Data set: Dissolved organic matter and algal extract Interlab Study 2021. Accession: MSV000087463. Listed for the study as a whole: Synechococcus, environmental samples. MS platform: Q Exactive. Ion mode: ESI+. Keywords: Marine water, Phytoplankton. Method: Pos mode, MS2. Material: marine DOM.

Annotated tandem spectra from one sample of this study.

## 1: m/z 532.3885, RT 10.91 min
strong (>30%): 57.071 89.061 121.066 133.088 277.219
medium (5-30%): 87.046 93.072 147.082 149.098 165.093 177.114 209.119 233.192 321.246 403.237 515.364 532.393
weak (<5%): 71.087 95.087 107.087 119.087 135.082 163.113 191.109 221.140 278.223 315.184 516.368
C28H54NO8+; most likely C28H50O8 as [M+NH4]+. No structure assigned. Class: Benzene and substituted derivatives.
Annotated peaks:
m/z 57.071 C4H9+
m/z 87.046 C4H7O2+
m/z 93.072 C7H9+
m/z 121.066 C8H9O+
m/z 147.082 C10H11O+
m/z 149.098 C10H13O+
m/z 165.093 C10H13O2+
m/z 209.119 C12H17O3+
m/z 233.192 C16H25O+
m/z 277.219 C18H29O2+
m/z 403.237 C20H35O8+
m/z 515.364 C28H51O8+
m/z 532.393 precursor
Candidates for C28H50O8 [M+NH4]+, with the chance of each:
CC(C)(C)CC(C)(C)c1ccc(OCCOCCOCCOCCOCCOCCOCCO)cc1 (0.53)
something else (0.47)

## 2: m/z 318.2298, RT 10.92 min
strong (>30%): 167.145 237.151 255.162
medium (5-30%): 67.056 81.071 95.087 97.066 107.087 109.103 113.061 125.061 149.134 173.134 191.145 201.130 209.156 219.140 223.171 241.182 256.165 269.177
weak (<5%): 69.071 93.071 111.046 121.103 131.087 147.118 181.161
C16H32NO5+; most likely C16H28O5 as [M+NH4]+. No structure assigned.
Annotated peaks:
m/z 67.056 C5H7+
m/z 69.071 C5H9+
m/z 81.071 C6H9+
m/z 93.071 C7H9+
m/z 95.087 C7H11+
m/z 97.066 C6H9O+
m/z 107.087 C8H11+
m/z 109.103 C8H13+
m/z 111.046 C6H7O2+
m/z 113.061 C6H9O2+
m/z 125.061 C7H9O2+
m/z 131.087 C10H11+
m/z 147.118 C11H15+
m/z 149.134 C11H17+
m/z 167.145 C11H19O+
m/z 173.134 C13H17+
m/z 181.161 C12H21O+
m/z 191.145 C13H19O+
m/z 201.130 C14H17O+
m/z 209.156 C13H21O2+
m/z 219.140 C14H19O2+
m/z 223.171 C14H23O2+
m/z 237.151 C14H21O3+
m/z 241.182 C14H25O3+
m/z 255.162 C14H23O4+
m/z 269.177 C15H25O4+
Candidates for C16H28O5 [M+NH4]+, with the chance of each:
dimethyl 3-oxotetradecanedioate, COC(=O)CCCCCCCCCCC(=O)CC(=O)OC (0.33)
something else (0.67)

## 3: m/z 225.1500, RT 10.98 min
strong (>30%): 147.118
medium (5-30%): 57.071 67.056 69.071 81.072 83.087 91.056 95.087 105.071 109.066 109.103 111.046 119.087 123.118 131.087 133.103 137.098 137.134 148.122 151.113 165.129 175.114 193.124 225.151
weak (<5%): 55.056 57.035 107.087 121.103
Composition C13H21O3+; not identified further.
Annotated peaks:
m/z 55.056 C4H7+
m/z 57.035 C3H5O+
m/z 57.071 C4H9+
m/z 67.056 C5H7+
m/z 69.071 C5H9+
m/z 81.072 C6H9+
m/z 83.087 C6H11+
m/z 91.056 C7H7+
m/z 95.087 C7H11+
m/z 105.071 C8H9+
m/z 107.087 C8H11+
m/z 109.066 C7H9O+
m/z 109.103 C8H13+
m/z 111.046 C6H7O2+
m/z 119.087 C9H11+
m/z 123.118 C9H15+
m/z 131.087 C10H11+
m/z 137.098 C9H13O+
m/z 137.134 C10H17+
m/z 147.118 C11H15+
m/z 151.113 C10H15O+
m/z 165.129 C11H17O+
m/z 175.114 C12H15O+
m/z 193.124 C12H17O2+
m/z 225.151 precursor

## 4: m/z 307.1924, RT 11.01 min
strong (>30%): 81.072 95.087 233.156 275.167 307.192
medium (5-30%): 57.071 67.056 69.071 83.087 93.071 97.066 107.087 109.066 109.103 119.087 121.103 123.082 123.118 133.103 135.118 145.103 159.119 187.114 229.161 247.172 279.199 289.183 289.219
Composition C18H27O4+; not identified further.
Annotated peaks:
m/z 57.071 C4H9+
m/z 67.056 C5H7+
m/z 69.071 C5H9+
m/z 81.072 C6H9+
m/z 83.087 C6H11+
m/z 93.071 C7H9+
m/z 95.087 C7H11+
m/z 97.066 C6H9O+
m/z 107.087 C8H11+
m/z 109.066 C7H9O+
m/z 109.103 C8H13+
m/z 119.087 C9H11+
m/z 123.118 C9H15+
m/z 135.118 C10H15+
m/z 159.119 C12H15+
m/z 187.114 C13H15O+
m/z 229.161 C16H21O+
m/z 233.156 C15H21O2+
m/z 247.172 C16H23O2+
m/z 275.167 C17H23O3+
m/z 279.199 C17H27O3+
m/z 289.183 C18H25O3+
m/z 307.192 precursor

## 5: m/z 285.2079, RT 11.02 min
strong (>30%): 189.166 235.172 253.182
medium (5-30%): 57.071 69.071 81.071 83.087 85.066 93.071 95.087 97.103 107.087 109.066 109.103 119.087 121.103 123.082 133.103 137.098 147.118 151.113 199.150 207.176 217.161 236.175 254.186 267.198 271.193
C16H29O4+; most likely C16H28O4 as [M+H]+. No structure assigned.
Annotated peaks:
m/z 57.071 C4H9+
m/z 69.071 C5H9+
m/z 81.071 C6H9+
m/z 83.087 C6H11+
m/z 85.066 C5H9O+
m/z 93.071 C7H9+
m/z 95.087 C7H11+
m/z 97.103 C7H13+
m/z 107.087 C8H11+
m/z 109.066 C7H9O+
m/z 109.103 C8H13+
m/z 119.087 C9H11+
m/z 137.098 C9H13O+
m/z 147.118 C11H15+
m/z 151.113 C10H15O+
m/z 189.166 C14H21+
m/z 199.150 C15H19+
m/z 207.176 C14H23O+
m/z 217.161 C15H21O+
m/z 235.172 C15H23O2+
m/z 253.182 C15H25O3+
m/z 267.198 C16H27O3+
m/z 271.193 C15H27O4+

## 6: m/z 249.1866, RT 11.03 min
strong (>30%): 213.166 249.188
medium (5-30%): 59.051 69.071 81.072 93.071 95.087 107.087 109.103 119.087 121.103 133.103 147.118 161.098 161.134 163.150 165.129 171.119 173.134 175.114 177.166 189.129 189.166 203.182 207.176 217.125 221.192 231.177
Composition C16H25O2+; not identified further.
Annotated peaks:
m/z 59.051 C3H7O+
m/z 69.071 C5H9+
m/z 81.072 C6H9+
m/z 93.071 C7H9+
m/z 95.087 C7H11+
m/z 107.087 C8H11+
m/z 109.103 C8H13+
m/z 119.087 C9H11+
m/z 147.118 C11H15+
m/z 161.098 C11H13O+
m/z 161.134 C12H17+
m/z 163.150 C12H19+
m/z 165.129 C11H17O+
m/z 171.119 C13H15+
m/z 173.134 C13H17+
m/z 175.114 C12H15O+
m/z 177.166 C13H21+
m/z 189.129 C13H17O+
m/z 189.166 C14H21+
m/z 203.182 C15H23+
m/z 207.176 C14H23O+
m/z 213.166 C16H21+
m/z 221.192 C15H25O+
m/z 231.177 C16H23O+
m/z 249.188 precursor

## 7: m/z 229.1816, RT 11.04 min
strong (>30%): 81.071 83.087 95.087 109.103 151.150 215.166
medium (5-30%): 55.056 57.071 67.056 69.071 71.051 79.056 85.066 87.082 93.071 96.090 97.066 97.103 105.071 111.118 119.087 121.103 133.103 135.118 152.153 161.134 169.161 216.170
C13H25O3+; most likely C13H24O3 as [M+H]+. No structure assigned. Class: Fatty Acyls.
Annotated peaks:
m/z 55.056 C4H7+
m/z 57.071 C4H9+
m/z 67.056 C5H7+
m/z 69.071 C5H9+
m/z 71.051 C4H7O+
m/z 79.056 C6H7+
m/z 81.071 C6H9+
m/z 83.087 C6H11+
m/z 85.066 C5H9O+
m/z 87.082 C5H11O+
m/z 93.071 C7H9+
m/z 95.087 C7H11+
m/z 97.066 C6H9O+
m/z 97.103 C7H13+
m/z 105.071 C8H9+
m/z 109.103 C8H13+
m/z 111.118 C8H15+
m/z 119.087 C9H11+
m/z 135.118 C10H15+
m/z 151.150 C11H19+
m/z 161.134 C12H17+
m/z 169.161 C11H21O+
m/z 215.166 C12H23O3+

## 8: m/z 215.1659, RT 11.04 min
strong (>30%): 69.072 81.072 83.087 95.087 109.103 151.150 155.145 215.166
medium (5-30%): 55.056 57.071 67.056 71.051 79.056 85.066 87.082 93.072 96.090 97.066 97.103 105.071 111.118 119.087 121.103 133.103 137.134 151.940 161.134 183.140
Composition C12H23O3+; not identified further.
Annotated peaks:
m/z 55.056 C4H7+
m/z 57.071 C4H9+
m/z 67.056 C5H7+
m/z 69.072 C5H9+
m/z 71.051 C4H7O+
m/z 79.056 C6H7+
m/z 81.072 C6H9+
m/z 83.087 C6H11+
m/z 85.066 C5H9O+
m/z 87.082 C5H11O+
m/z 93.072 C7H9+
m/z 95.087 C7H11+
m/z 97.066 C6H9O+
m/z 97.103 C7H13+
m/z 105.071 C8H9+
m/z 109.103 C8H13+
m/z 111.118 C8H15+
m/z 119.087 C9H11+
m/z 137.134 C10H17+
m/z 151.150 C11H19+
m/z 155.145 C10H19O+
m/z 161.134 C12H17+
m/z 183.140 C11H19O2+
m/z 215.166 precursor

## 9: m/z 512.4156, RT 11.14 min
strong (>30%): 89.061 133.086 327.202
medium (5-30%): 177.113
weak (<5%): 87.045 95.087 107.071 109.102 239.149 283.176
C26H58NO8+; most likely C26H54O8 as [M+NH4]+. No structure assigned. Class: Organooxygen compounds.
Annotated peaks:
m/z 89.061 C4H9O2+
m/z 109.102 C8H13+
Candidates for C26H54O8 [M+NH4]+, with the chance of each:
Dodecylheptaglycol, CCCCCCCCCCCCOCCOCCOCCOCCOCCOCCOCCO (0.30)
CCCCCCCCCCC(C)OCCOCCOCCOCCOCCOCCOCCO (in silico) (0.05)
something else (0.65)

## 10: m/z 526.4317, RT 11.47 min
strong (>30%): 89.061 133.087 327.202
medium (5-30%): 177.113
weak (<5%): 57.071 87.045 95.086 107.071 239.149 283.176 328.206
C27H60NO8+; most likely C27H56O8 as [M+NH4]+. No structure assigned. Class: Organooxygen compounds.
Candidates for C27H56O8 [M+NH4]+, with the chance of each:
CCCCCCCCCCCCCOCCOCCOCCOCCOCCOCCOCCO (0.19)
CCCCCCCCCCCC(C)OCCOCCOCCOCCOCCOCCOCCO (in silico) (0.10)
something else (0.71)

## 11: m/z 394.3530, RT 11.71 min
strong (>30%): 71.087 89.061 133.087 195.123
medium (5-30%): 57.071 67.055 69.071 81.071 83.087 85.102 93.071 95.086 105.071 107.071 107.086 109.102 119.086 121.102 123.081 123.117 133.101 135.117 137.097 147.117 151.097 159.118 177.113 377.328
C21H48NO5+; most likely C21H44O5 as [M+NH4]+. No structure assigned. Class: Organooxygen compounds.
Annotated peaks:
m/z 57.071 C4H9+
m/z 67.055 C5H7+
m/z 69.071 C5H9+
m/z 71.087 C5H11+
m/z 81.071 C6H9+
m/z 83.087 C6H11+
m/z 85.102 C6H13+
m/z 93.071 C7H9+
m/z 95.086 C7H11+
m/z 105.071 C8H9+
m/z 107.071 C4H11O3+
m/z 107.086 C8H11+
m/z 109.102 C8H13+
m/z 119.086 C9H11+
m/z 123.117 C9H15+
m/z 137.097 C9H13O+
m/z 159.118 C12H15+
Candidates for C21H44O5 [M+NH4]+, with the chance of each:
2-[2-[2-(2-tridecoxyethoxy)ethoxy]ethoxy]ethanol, CCCCCCCCCCCCCOCCOCCOCCOCCO (0.30)
2-[2-[2-[2-(11-methyldodecoxy)ethoxy]ethoxy]ethoxy]ethanol, CC(C)CCCCCCCCCCOCCOCCOCCOCCO (0.05)
something else (0.65)

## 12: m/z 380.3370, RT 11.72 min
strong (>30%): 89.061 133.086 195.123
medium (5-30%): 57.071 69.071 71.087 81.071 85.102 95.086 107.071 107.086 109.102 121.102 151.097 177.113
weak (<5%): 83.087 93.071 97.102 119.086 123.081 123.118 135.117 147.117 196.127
3,6,9,12-Tetraoxatetracosan-1-ol, CCCCCCCCCCCCOCCOCCOCCOCCO or a close isomer (C20H42O5, [M+NH4]+). Class: Organooxygen compounds.
Annotated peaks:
m/z 57.071 C4H9+
m/z 69.071 C5H9+
m/z 71.087 C5H11+
m/z 81.071 C6H9+
m/z 83.087 C6H11+
m/z 85.102 C6H13+
m/z 93.071 C7H9+
m/z 95.086 C7H11+
m/z 107.071 C4H11O3+
m/z 107.086 C8H11+
m/z 109.102 C8H13+
Candidates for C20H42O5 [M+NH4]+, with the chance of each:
3,6,9,12-Tetraoxatetracosan-1-ol, CCCCCCCCCCCCOCCOCCOCCOCCO (0.37)
2-[2-[2-[2-(3-methylundecoxy)ethoxy]ethoxy]ethoxy]ethanol, CCCCCCCCC(C)CCOCCOCCOCCOCCO (0.03)
something else (0.60)

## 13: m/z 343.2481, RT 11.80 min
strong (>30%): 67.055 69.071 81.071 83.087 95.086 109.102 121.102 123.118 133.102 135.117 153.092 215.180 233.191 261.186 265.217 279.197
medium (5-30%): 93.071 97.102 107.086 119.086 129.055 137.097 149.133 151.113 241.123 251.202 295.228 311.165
C19H35O5+; most likely C19H34O5 as [M+H]+. No structure assigned. Class: Fatty Acyls.
Annotated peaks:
m/z 67.055 C5H7+
m/z 69.071 C5H9+
m/z 81.071 C6H9+
m/z 83.087 C6H11+
m/z 93.071 C7H9+
m/z 95.086 C7H11+
m/z 97.102 C7H13+
m/z 107.086 C8H11+
m/z 109.102 C8H13+
m/z 119.086 C9H11+
m/z 123.118 C9H15+
m/z 129.055 C6H9O3+
m/z 135.117 C10H15+
m/z 137.097 C9H13O+
m/z 151.113 C10H15O+

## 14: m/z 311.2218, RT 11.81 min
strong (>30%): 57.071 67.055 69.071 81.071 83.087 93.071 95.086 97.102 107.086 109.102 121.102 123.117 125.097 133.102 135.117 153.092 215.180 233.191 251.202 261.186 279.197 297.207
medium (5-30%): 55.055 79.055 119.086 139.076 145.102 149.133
Composition C18H31O4+; not identified further.
Annotated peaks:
m/z 55.055 C4H7+
m/z 57.071 C4H9+
m/z 67.055 C5H7+
m/z 69.071 C5H9+
m/z 79.055 C6H7+
m/z 81.071 C6H9+
m/z 83.087 C6H11+
m/z 93.071 C7H9+
m/z 95.086 C7H11+
m/z 97.102 C7H13+
m/z 107.086 C8H11+
m/z 109.102 C8H13+
m/z 119.086 C9H11+
m/z 123.117 C9H15+
m/z 125.097 C8H13O+
m/z 135.117 C10H15+
m/z 149.133 C11H17+
m/z 251.202 C16H27O2+

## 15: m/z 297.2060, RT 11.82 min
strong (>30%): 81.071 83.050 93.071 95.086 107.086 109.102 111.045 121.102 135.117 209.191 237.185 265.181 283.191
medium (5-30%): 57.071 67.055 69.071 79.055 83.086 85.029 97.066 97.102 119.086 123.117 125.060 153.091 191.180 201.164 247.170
Composition C17H29O4+; not identified further.
Annotated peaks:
m/z 57.071 C4H9+
m/z 67.055 C5H7+
m/z 69.071 C5H9+
m/z 79.055 C6H7+
m/z 81.071 C6H9+
m/z 83.050 C5H7O+
m/z 83.086 C6H11+
m/z 85.029 C4H5O2+
m/z 93.071 C7H9+
m/z 95.086 C7H11+
m/z 97.066 C6H9O+
m/z 97.102 C7H13+
m/z 107.086 C8H11+
m/z 109.102 C8H13+
m/z 111.045 C6H7O2+
m/z 119.086 C9H11+
m/z 123.117 C9H15+
m/z 125.060 C7H9O2+

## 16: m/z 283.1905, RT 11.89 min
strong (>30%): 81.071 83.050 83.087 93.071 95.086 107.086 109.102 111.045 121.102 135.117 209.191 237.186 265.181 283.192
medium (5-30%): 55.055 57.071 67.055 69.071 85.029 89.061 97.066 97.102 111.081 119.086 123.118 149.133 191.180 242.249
Composition C16H27O4+; not identified further.
Annotated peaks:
m/z 55.055 C4H7+
m/z 57.071 C4H9+
m/z 67.055 C5H7+
m/z 69.071 C5H9+
m/z 81.071 C6H9+
m/z 83.050 C5H7O+
m/z 83.087 C6H11+
m/z 85.029 C4H5O2+
m/z 93.071 C7H9+
m/z 95.086 C7H11+
m/z 97.066 C6H9O+
m/z 97.102 C7H13+
m/z 107.086 C8H11+
m/z 109.102 C8H13+
m/z 111.045 C6H7O2+
m/z 111.081 C7H11O+
m/z 119.086 C9H11+
m/z 123.118 C9H15+
m/z 283.192 precursor

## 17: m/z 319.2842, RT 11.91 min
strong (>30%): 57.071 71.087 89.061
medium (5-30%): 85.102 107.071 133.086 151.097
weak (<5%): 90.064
C18H39O4+; most likely C18H38O4 as [M+H]+. No structure assigned. Class: Organooxygen compounds.
Annotated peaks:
m/z 57.071 C4H9+
m/z 71.087 C5H11+
m/z 85.102 C6H13+
m/z 107.071 C4H11O3+
Candidates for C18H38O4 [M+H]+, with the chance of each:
Triethylene Glycol Monododecyl Ether, CCCCCCCCCCCCOCCOCCOCCO (0.30)
something else (0.70)

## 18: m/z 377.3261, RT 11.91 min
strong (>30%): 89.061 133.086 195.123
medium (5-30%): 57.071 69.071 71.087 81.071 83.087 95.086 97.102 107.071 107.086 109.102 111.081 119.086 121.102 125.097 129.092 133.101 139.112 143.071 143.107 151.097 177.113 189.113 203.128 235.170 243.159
C21H45O5+; most likely C21H44O5 as [M+H]+. No structure assigned. Class: Organooxygen compounds.
Annotated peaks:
m/z 57.071 C4H9+
m/z 69.071 C5H9+
m/z 71.087 C5H11+
m/z 81.071 C6H9+
m/z 83.087 C6H11+
m/z 95.086 C7H11+
m/z 97.102 C7H13+
m/z 107.071 C4H11O3+
m/z 107.086 C8H11+
m/z 109.102 C8H13+
m/z 111.081 C7H11O+
m/z 119.086 C9H11+
m/z 125.097 C8H13O+
m/z 129.092 C7H13O2+
m/z 143.071 C7H11O3+
m/z 151.097 C6H15O4+
Candidates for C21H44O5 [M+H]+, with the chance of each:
2-[2-[2-(2-tridecoxyethoxy)ethoxy]ethoxy]ethanol, CCCCCCCCCCCCCOCCOCCOCCOCCO (0.53)
something else (0.47)

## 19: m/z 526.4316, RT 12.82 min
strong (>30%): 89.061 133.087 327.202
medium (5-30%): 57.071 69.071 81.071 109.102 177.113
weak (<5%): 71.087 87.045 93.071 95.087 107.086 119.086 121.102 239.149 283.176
C27H60NO8+; most likely C27H56O8 as [M+NH4]+. No structure assigned. Class: Organooxygen compounds.
Annotated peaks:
m/z 57.071 C4H9+
m/z 69.071 C5H9+
m/z 81.071 C6H9+
m/z 95.087 C7H11+
m/z 109.102 C8H13+
Candidates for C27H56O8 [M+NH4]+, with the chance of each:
CCCCCCCCCCCCCOCCOCCOCCOCCOCCOCCOCCO (0.19)
CCCCCCCCCCCC(C)OCCOCCOCCOCCOCCOCCOCCO (in silico) (0.10)
something else (0.71)

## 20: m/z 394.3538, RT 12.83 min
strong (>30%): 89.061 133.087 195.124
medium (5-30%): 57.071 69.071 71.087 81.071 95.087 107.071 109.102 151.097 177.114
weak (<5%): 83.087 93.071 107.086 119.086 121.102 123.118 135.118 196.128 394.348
C21H48NO5+; most likely C21H44O5 as [M+NH4]+. No structure assigned. Class: Organooxygen compounds.
Annotated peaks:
m/z 57.071 C4H9+
m/z 69.071 C5H9+
m/z 71.087 C5H11+
m/z 81.071 C6H9+
m/z 95.087 C7H11+
m/z 107.071 C4H11O3+
m/z 109.102 C8H13+
m/z 151.097 C6H15O4+
Candidates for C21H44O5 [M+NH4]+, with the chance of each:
2-[2-[2-(2-tridecoxyethoxy)ethoxy]ethoxy]ethanol, CCCCCCCCCCCCCOCCOCCOCCOCCO (0.30)
2-[2-[2-[2-(11-methyldodecoxy)ethoxy]ethoxy]ethoxy]ethanol, CC(C)CCCCCCCCCCOCCOCCOCCOCCO (0.05)
something else (0.65)
